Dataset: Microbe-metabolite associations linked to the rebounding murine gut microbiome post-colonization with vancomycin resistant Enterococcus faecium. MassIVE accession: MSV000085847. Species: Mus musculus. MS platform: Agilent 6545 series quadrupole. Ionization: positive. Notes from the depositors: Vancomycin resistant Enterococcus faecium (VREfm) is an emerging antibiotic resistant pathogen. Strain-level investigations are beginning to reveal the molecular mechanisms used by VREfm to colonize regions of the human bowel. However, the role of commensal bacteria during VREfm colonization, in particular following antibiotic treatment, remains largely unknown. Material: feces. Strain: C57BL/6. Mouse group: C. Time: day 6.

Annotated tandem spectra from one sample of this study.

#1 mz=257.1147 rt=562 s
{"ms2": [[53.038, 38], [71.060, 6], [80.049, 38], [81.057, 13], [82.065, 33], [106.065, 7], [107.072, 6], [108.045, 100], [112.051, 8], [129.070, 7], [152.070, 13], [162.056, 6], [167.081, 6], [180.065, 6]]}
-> The ion is C11H17N2O5+.
Annotated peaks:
180.065 C9H10NO3+ (loss of C2H7NO2)
167.081 C8H11N2O2+ (loss of C3H6O3)
162.056 C9H8NO2+ (loss of C2H9NO3)
152.070 C8H10NO2+
129.070 C10H9+
108.045 C6H6NO+
106.065 C7H8N+
82.065 C5H8N+
80.049 C5H6N+
71.060 C3H7N2+
53.038 C4H5+
Ranked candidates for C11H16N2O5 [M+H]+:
1-(beta-Ribofuranosyl)-1,4-dihydronicotinamide, NC(=O)C1=CN(C2OC(CO)C(O)C2O)C=CC1 (48%)
something else (52%)

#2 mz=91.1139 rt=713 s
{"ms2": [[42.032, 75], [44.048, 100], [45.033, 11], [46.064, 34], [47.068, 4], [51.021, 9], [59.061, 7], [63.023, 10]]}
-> Unassigned.

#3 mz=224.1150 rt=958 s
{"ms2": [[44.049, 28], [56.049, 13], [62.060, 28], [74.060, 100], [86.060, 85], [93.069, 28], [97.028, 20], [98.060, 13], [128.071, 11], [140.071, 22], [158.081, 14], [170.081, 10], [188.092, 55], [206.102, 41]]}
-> C8H18NO6+; most likely C8H17NO6 as [M+H]+. No structure assigned.
Annotated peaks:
206.102 C8H16NO5+ (loss of H2O)
188.092 C8H14NO4+ (loss of 2 H2O)
170.081 C8H12NO3+ (loss of 3 H2O)
158.081 C7H12NO3+ (loss of CH6O3)
140.071 C7H10NO2+ (loss of CH8O4)
128.071 C6H10NO2+ (loss of C2H8O4)
98.060 C5H8NO+
97.028 C5H5O2+
93.069 C7H9+
86.060 C4H8NO+
74.060 C3H8NO+
62.060 C2H8NO+
56.049 C3H6N+
44.049 C2H6N+

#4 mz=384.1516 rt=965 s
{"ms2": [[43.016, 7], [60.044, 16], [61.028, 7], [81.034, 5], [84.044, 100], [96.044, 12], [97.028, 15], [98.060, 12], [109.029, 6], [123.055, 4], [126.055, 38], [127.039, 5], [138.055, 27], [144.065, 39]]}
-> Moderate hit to Gal.beta.1-4GlcNAc, CC(=O)NC1C(O)OC(CO)C(OC2OC(CO)C(O)C(O)C2O)C1O; C14H25NO11 as [M+H]+. The formula is firmer than the structure.
Annotated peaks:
144.065 C6H10NO3+
138.055 C7H8NO2+
127.039 C6H7O3+
126.055 C6H8NO2+
109.029 C6H5O2+
98.060 C5H8NO+
97.028 C5H5O2+
96.044 C5H6NO+
84.044 C4H6NO+
81.034 C5H5O+
61.028 C2H5O2+
60.044 C2H6NO+

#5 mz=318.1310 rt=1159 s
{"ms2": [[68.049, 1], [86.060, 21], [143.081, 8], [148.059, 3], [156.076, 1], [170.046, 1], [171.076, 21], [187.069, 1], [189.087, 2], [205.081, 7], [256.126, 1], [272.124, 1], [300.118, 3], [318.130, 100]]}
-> C12H20N3O7+; most likely C12H19N3O7 as [M+H]+. No structure assigned.
Annotated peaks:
318.130 precursor
300.118 C12H18N3O6+ (loss of H2O)
205.081 C7H13N2O5+
189.087 C7H13N2O4+
171.076 C7H11N2O3+
156.076 C6H10N3O2+
148.059 C5H10NO4+
143.081 C6H11N2O2+
86.060 C4H8NO+
68.049 C4H6N+
Ranked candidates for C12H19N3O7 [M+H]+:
O=C(O)CCC(NC(=O)CNC(=O)C1CC(O)CN1)C(=O)O (in silico) (22%)
something else (78%)
